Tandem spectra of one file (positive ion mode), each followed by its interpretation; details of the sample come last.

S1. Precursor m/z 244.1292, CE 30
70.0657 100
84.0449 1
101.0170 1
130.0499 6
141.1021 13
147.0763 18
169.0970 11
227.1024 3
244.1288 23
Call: Ion formula C10H18N3O4+; adduct and structure open. Likely class: Carboxylic acids and derivatives. May be an in-source fragment. Confidence 1.00.
Peaks: 70.0657: C4H8N+; 130.0499: C5H8NO3+; 141.1021: C7H13N2O+; 147.0763: C5H11N2O3+ (loss of C5H7NO); 169.0970: C8H13N2O2+ (loss of C2H5NO2); 244.1288: C10H18N3O4+ (precursor)

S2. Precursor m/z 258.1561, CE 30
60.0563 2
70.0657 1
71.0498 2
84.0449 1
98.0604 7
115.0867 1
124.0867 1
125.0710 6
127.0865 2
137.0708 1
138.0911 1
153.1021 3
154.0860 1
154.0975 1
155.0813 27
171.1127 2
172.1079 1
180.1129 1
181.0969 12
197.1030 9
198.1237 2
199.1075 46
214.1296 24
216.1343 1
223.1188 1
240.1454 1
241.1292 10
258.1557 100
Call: C10H20N5O3+; most likely C10H19N5O3 as [M+H]+. No structure assigned. Confidence 0.97.
Peaks: 71.0498: C4H7O+; 98.0604: C5H8NO+; 125.0710: C6H9N2O+; 127.0865: C6H11N2O+; 153.1021: C8H13N2O+; 155.0813: C7H11N2O2+; 181.0969: C9H13N2O2+ (loss of CH7N3O); 197.1030: C8H13N4O2+ (loss of C2H7NO); 198.1237: C9H16N3O2+ (loss of CH4N2O); 199.1075: C9H15N2O3+ (loss of CH5N3); 214.1296: C8H16N5O2+ (loss of C2H4O); 241.1292: C10H17N4O3+ (loss of NH3); 258.1557: C10H20N5O3+ (precursor)
Structure candidates for C10H19N5O3 [M+H]+, most likely first: CC(O)C1NC(=O)C(CCCNC(=N)N)NC1=O (in silico) (0.13); other (0.87)

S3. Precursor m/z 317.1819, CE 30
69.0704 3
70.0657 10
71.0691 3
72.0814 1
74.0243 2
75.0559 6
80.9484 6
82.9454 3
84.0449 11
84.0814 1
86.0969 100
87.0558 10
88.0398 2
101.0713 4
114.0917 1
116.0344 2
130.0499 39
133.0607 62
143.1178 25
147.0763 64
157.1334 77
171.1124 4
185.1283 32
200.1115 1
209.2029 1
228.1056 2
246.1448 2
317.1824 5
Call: C13H25N4O5+; most likely C13H24N4O5 as [M+H]+. No structure assigned. Confidence 0.92.
Peaks: 70.0657: C4H8N+; 75.0559: C2H7N2O+; 84.0449: C4H6NO+; 86.0969: C5H12N+; 87.0558: C3H7N2O+; 101.0713: C4H9N2O+; 130.0499: C5H8NO3+; 133.0607: C4H9N2O3+; 143.1178: C7H15N2O+; 147.0763: C5H11N2O3+; 157.1334: C8H17N2O+; 171.1124: C8H15N2O2+; 185.1283: C9H17N2O2+; 317.1824: C13H25N4O5+ (precursor)

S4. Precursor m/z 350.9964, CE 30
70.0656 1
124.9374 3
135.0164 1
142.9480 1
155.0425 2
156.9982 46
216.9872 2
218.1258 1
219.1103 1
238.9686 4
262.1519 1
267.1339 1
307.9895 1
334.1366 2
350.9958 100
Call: Unassigned.

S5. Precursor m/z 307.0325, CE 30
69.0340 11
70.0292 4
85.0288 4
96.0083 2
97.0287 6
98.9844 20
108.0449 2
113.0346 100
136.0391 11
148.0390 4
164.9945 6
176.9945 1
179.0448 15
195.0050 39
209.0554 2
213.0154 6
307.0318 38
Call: Ion formula C9H12N2O8P+; adduct and structure open. Confidence 0.99.
Peaks: 69.0340: C4H5O+; 85.0288: C4H5O2+; 97.0287: C5H5O2+; 98.9844: H4O4P+; 113.0346: C4H5N2O2+; 136.0391: C7H6NO2+; 164.9945: C4H6O5P+; 179.0448: C8H7N2O3+; 195.0050: C5H8O6P+; 213.0154: C5H10O7P+ (loss of C4H2N2O); 307.0318: C9H12N2O8P+ (precursor)
Structure candidates for C9H11N2O8P [M+H]+, most likely first: O=C1CC2OCC3OC(C4OP(=O)(O)OC34)N2C(=O)N1 (0.11); O=c1ccn2c(n1)OC1C(OP(=O)(O)O)C(CO)OC12 (in silico) (0.04); other (0.85)

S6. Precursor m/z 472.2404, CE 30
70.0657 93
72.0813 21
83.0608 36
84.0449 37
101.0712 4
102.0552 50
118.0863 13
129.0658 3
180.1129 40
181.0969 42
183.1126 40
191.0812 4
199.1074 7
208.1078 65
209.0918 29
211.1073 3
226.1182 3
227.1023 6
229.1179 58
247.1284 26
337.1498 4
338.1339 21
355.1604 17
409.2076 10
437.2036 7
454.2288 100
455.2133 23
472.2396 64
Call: C20H34N5O8+; most likely C20H33N5O8 as [M+H]+. No structure assigned. Confidence 0.98.
Peaks: 70.0657: C4H8N+; 72.0813: C4H10N+; 83.0608: C4H7N2+; 84.0449: C4H6NO+; 102.0552: C4H8NO2+; 118.0863: C5H12NO2+; 180.1129: C9H14N3O+; 181.0969: C9H13N2O2+; 183.1126: C9H15N2O2+; 191.0812: C10H11N2O2+; 199.1074: C9H15N2O3+; 208.1078: C10H14N3O2+; 209.0918: C10H13N2O3+; 227.1023: C10H15N2O4+; 229.1179: C10H17N2O4+; 247.1284: C10H19N2O5+; 409.2076: C19H29N4O6+ (loss of CH5NO2); 437.2036: C20H29N4O7+ (loss of H2O + NH3); 454.2288: C20H32N5O7+ (loss of H2O); 455.2133: C20H31N4O8+ (loss of NH3); 472.2396: C20H34N5O8+ (precursor)
Structure candidates for C20H33N5O8 [M+H]+, most likely first: CC(C)C(NC(=O)C(CCC(=O)O)NC(=O)C1CCCN1C(=O)C(N)CCC(N)=O)C(=O)O (in silico) (0.12); other (0.88)

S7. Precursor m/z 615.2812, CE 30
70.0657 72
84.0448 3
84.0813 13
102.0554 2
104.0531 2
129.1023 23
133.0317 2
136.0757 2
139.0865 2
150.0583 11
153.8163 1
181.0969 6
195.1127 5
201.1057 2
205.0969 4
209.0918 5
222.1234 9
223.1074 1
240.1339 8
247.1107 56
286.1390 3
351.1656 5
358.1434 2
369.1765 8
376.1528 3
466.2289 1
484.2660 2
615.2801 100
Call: C26H43N6O9S+; most likely C26H42N6O9S as [M+H]+. No structure assigned. Likely class: Polypeptides. Confidence 0.97.
Peaks: 70.0657: C4H8N+; 84.0448: C4H6NO+; 84.0813: C5H10N+; 129.1023: C6H13N2O+; 150.0583: C5H12NO2S+; 181.0969: C9H13N2O2+; 195.1127: C10H15N2O2+; 205.0969: C11H13N2O2+; 209.0918: C10H13N2O3+; 222.1234: C11H16N3O2+; 240.1339: C11H18N3O3+; 247.1107: C10H19N2O3S+; 369.1765: C16H25N4O6+; 615.2801: C26H43N6O9S+ (precursor)
Structure candidates for C26H42N6O9S [M+H]+, most likely first: CSCCC(NC(=O)C1CCCN1C(=O)C(CCC(=O)O)NC(=O)C(CCCCN)NC(=O)C1CCC(=O)N1)C(=O)O (in silico) (0.21); other (0.79)

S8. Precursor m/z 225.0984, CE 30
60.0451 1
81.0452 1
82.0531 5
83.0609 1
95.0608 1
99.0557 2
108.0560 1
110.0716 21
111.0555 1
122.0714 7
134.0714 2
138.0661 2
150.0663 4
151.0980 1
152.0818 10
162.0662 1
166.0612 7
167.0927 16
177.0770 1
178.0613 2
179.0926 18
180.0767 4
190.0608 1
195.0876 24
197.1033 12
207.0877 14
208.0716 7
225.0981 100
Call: Ion formula C9H13N4O3+; adduct and structure open. Likely class: Carboxylic acids and derivatives. Confidence 1.00.
Peaks: 60.0451: C2H6NO+; 81.0452: C4H5N2+; 95.0608: C5H7N2+; 99.0557: C4H7N2O+; 108.0560: C5H6N3+; 110.0716: C5H8N3+; 122.0714: C6H8N3+; 134.0714: C7H8N3+ (loss of C2H5NO3); 138.0661: C6H8N3O+ (loss of C3H5NO2); 150.0663: C7H8N3O+ (loss of C2H5NO2); 152.0818: C7H10N3O+ (loss of C2H3NO2); 162.0662: C8H8N3O+ (loss of CH5NO2); 166.0612: C7H8N3O2+ (loss of C2H5NO); 167.0927: C7H11N4O+ (loss of C2H2O2); 178.0613: C8H8N3O2+ (loss of CH5NO); 179.0926: C8H11N4O+ (loss of CH2O2); 180.0767: C8H10N3O2+ (loss of CH3NO); 195.0876: C8H11N4O2+ (loss of CH2O); 197.1033: C8H13N4O2+ (loss of CO); 207.0877: C9H11N4O2+ (loss of H2O); 208.0716: C9H10N3O3+ (loss of NH3); 225.0981: C9H13N4O3+ (precursor)
